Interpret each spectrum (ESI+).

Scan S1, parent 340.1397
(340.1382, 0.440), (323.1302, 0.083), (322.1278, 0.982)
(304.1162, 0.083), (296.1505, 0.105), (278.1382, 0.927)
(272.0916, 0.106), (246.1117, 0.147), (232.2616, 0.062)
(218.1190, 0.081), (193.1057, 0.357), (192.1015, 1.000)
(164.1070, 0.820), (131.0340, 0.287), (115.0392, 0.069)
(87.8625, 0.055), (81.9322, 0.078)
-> Best ion formula, uncertain: C16H22NO7+. It comes off at 24 s.
Fragment ions: 340.1382: precursor; 322.1278: C16H20NO6+; 304.1162: C16H18NO5+; 296.1505: C15H22NO5+; 278.1382: C15H20NO4+; 272.0916: C15H14NO4+; 246.1117: C14H16NO3+; 218.1190: C13H16NO2+; 192.1015: C11H14NO2+; 164.1070: C10H14NO+; 131.0340: C5H7O4+; 115.0392: C5H7O3+

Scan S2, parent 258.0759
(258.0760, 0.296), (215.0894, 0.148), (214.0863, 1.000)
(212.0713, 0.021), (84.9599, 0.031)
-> Best ion formula, uncertain: C14H12NO4+. It comes off at 25 s.
Fragment ions: 258.0760: precursor; 214.0863: C13H12NO2+

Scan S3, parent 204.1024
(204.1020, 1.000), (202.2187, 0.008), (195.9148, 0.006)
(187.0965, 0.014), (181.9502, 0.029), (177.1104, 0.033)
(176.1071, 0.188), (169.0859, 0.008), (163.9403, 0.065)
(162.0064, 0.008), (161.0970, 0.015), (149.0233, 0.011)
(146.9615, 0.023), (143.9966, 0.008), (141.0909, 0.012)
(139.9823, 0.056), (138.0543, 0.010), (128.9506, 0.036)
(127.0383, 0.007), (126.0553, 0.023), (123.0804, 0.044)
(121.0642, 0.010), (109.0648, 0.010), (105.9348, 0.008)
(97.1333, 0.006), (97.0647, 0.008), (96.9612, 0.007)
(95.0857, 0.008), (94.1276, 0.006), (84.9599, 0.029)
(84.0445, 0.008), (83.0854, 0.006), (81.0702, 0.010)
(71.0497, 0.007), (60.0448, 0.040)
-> The ion is C12H14NO2+. Possibly formed in the source. It comes off at 91 s.
Fragment ions: 204.1020: precursor; 176.1071: C11H14NO+; 161.0970: C11H13O+; 138.0543: C7H8NO2+; 126.0553: C6H8NO2+; 123.0804: C8H11O+; 121.0642: C8H9O+; 109.0648: C7H9O+; 97.0647: C6H9O+; 95.0857: C7H11+; 84.0445: C4H6NO+; 81.0702: C6H9+; 60.0448: C2H6NO+

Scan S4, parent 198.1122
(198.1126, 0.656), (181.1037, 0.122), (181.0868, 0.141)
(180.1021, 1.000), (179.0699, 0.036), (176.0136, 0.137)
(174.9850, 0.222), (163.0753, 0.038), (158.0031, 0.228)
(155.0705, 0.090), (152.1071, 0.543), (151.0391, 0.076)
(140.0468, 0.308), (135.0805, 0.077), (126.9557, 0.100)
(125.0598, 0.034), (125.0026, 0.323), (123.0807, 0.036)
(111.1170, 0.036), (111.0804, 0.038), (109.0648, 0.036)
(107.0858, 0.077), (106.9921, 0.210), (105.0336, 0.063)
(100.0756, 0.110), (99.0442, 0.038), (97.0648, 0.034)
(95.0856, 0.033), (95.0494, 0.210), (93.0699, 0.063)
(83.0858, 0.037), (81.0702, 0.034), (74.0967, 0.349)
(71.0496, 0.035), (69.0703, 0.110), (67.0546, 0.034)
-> C10H16NO3+; most likely C10H15NO3 as [M+H]+. No structure assigned. It comes off at 101 s.
Fragment ions: 198.1126: precursor; 181.0868: C10H13O3+; 180.1021: C10H14NO2+; 155.0705: C8H11O3+; 152.1071: C9H14NO+; 140.0468: C7H8O3+•; 135.0805: C9H11O+; 107.0858: C8H11+; 105.0336: C7H5O+; 100.0756: C5H10NO+; 95.0494: C6H7O+; 93.0699: C7H9+; 74.0967: C4H12N+; 69.0703: C5H9+

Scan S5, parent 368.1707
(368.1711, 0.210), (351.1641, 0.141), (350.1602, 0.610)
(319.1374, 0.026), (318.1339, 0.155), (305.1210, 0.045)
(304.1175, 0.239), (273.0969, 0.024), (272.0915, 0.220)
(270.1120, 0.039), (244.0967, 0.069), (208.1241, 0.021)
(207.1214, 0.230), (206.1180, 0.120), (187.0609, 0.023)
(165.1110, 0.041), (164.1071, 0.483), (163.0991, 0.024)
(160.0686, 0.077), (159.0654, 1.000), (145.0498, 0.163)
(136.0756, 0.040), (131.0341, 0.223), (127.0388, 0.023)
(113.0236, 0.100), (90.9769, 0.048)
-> C18H26NO7+; most likely C18H25NO7 as [M+H]+. No structure assigned. It comes off at 106 s.
Fragment ions: 368.1711: precursor; 350.1602: C18H24NO6+; 318.1339: C17H20NO5+; 304.1175: C16H18NO5+; 272.0915: C15H14NO4+; 207.1214: C9H19O5+; 206.1180: C12H16NO2+; 164.1071: C10H14NO+; 159.0654: C7H11O4+; 145.0498: C6H9O4+; 136.0756: C8H10NO+; 131.0341: C5H7O4+; 113.0236: C5H5O3+

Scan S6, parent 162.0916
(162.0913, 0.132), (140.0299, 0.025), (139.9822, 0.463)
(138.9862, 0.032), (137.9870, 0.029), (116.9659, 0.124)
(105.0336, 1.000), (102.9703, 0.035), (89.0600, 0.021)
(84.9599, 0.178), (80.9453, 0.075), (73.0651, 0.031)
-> The ion is C10H12NO+. It comes off at 127 s.
Fragment ions: 162.0913: precursor; 105.0336: C7H5O+

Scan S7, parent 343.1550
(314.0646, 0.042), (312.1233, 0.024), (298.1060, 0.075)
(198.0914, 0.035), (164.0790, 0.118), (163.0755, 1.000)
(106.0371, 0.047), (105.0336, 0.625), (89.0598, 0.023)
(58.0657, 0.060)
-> The ion is C20H23O5+. This ion alone may not settle the call. It comes off at 138 s.
Fragment ions: 163.0755: C10H11O2+; 105.0336: C7H5O+

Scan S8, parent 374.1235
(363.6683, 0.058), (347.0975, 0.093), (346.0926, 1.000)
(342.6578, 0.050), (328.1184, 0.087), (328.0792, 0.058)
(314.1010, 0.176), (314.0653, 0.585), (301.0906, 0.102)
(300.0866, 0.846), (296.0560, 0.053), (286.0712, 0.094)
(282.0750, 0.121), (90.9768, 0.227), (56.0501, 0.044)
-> C19H20NO7+; most likely C19H19NO7 as [M+H]+. No structure assigned. It comes off at 170 s.
Fragment ions: 346.0926: C17H16NO7+; 328.1184: C18H18NO5+; 314.1010: C17H16NO5+; 314.0653: C16H12NO6+; 300.0866: C16H14NO5+; 296.0560: C16H10NO5+; 286.0712: C15H12NO5+; 282.0750: C16H12NO4+; 56.0501: C3H6N+

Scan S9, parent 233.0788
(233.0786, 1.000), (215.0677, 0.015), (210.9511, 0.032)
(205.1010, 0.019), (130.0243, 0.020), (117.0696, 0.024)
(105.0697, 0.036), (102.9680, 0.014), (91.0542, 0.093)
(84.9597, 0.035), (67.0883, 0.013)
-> C11H14NaO4+; most likely C11H14O4 as [M+Na]+. No structure assigned. It comes off at 183 s.
Fragment ions: 233.0786: precursor; 215.0677: C11H12NaO3+; 117.0696: C9H9+; 105.0697: C8H9+; 91.0542: C7H7+

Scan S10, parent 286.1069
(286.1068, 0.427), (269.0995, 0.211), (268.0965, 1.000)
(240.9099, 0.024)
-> The ion is C16H16NO4+. Class: Coumarins and derivatives. It comes off at 199 s.
Fragment ions: 286.1068: precursor; 268.0965: C16H14NO3+

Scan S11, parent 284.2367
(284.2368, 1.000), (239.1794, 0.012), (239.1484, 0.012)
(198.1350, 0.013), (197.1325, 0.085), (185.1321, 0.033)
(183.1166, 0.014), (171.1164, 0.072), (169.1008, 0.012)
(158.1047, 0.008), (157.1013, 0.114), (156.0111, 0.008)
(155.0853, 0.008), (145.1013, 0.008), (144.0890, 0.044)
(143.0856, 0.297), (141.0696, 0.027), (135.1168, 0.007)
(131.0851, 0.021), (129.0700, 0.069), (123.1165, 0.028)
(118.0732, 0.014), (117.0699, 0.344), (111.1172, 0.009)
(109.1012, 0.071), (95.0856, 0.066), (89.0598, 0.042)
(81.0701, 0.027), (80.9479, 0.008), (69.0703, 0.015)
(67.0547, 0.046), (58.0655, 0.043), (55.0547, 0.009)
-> C20H30N+; most likely C20H29N as [M+H]+. No structure assigned. It comes off at 202 s.
Fragment ions: 284.2368: precursor; 197.1325: C15H17+; 185.1321: C14H17+; 183.1166: C14H15+; 171.1164: C13H15+; 157.1013: C12H13+; 143.0856: C11H11+; 141.0696: C11H9+; 131.0851: C10H11+; 129.0700: C10H9+; 123.1165: C9H15+; 117.0699: C9H9+; 109.1012: C8H13+; 95.0856: C7H11+; 81.0701: C6H9+; 69.0703: C5H9+; 67.0547: C5H7+; 58.0655: C3H8N+
Structure candidates for C20H29N [M+H]+, most likely first: CN(C)CCC=C1c2ccccc2CCC2CCCCC12: 28%; none of these: 72%

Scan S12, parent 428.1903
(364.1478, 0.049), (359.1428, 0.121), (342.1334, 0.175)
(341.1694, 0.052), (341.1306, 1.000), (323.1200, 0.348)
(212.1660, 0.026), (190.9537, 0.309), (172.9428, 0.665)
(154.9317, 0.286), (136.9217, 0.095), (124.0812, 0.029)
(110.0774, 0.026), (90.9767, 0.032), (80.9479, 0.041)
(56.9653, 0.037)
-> Not annotated. It comes off at 234 s.

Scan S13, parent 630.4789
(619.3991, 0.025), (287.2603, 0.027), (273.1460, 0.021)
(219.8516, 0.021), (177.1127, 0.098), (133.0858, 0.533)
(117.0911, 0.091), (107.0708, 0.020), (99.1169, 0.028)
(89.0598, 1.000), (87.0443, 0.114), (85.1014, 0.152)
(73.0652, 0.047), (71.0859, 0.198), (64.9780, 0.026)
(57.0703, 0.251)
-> C31H68NO11+; most likely C31H64O11 as [M+NH4]+. No structure assigned. Class: Organooxygen compounds. It comes off at 261 s.
Fragment ions: 177.1127: C8H17O4+; 133.0858: C6H13O3+; 117.0911: C6H13O2+; 89.0598: C4H9O2+; 87.0443: C4H7O2+; 85.1014: C6H13+; 73.0652: C4H9O+; 71.0859: C5H11+; 57.0703: C4H9+
Structure candidates for C31H64O11 [M+NH4]+, most likely first: CCCCCCCCCCCOCCOCCOCCOCCOCCOCCOCCOCCOCCOCCO: 55%; none of these: 45%

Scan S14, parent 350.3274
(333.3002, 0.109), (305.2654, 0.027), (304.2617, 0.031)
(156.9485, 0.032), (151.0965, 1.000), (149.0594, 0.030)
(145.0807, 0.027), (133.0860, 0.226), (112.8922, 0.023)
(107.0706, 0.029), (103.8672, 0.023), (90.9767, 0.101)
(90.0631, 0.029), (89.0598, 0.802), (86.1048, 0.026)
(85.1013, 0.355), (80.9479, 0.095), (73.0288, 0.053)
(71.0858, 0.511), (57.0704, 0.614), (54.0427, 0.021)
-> C19H44NO4+; most likely C19H40O4 as [M+NH4]+. No structure assigned. Class: Organooxygen compounds. It comes off at 283 s.
Fragment ions: 333.3002: C19H41O4+; 151.0965: C6H15O4+; 85.1013: C6H13+; 73.0288: C3H5O2+; 71.0858: C5H11+; 57.0704: C4H9+
Structure candidates for C19H40O4 [M+NH4]+, most likely first: 2-[2-(2-tridecoxyethoxy)ethoxy]ethanol, CCCCCCCCCCCCCOCCOCCOCCO: 55%; 2-[2-[2-(11-methyldodecoxy)ethoxy]ethoxy]ethanol, CC(C)CCCCCCCCCCOCCOCCOCCO: 7%; none of these: 38%

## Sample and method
Species: Homo sapiens
Mass spectrometer: Q Exactive
Method: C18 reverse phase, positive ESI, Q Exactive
Extract: ethanol-water (9:1)
MassIVE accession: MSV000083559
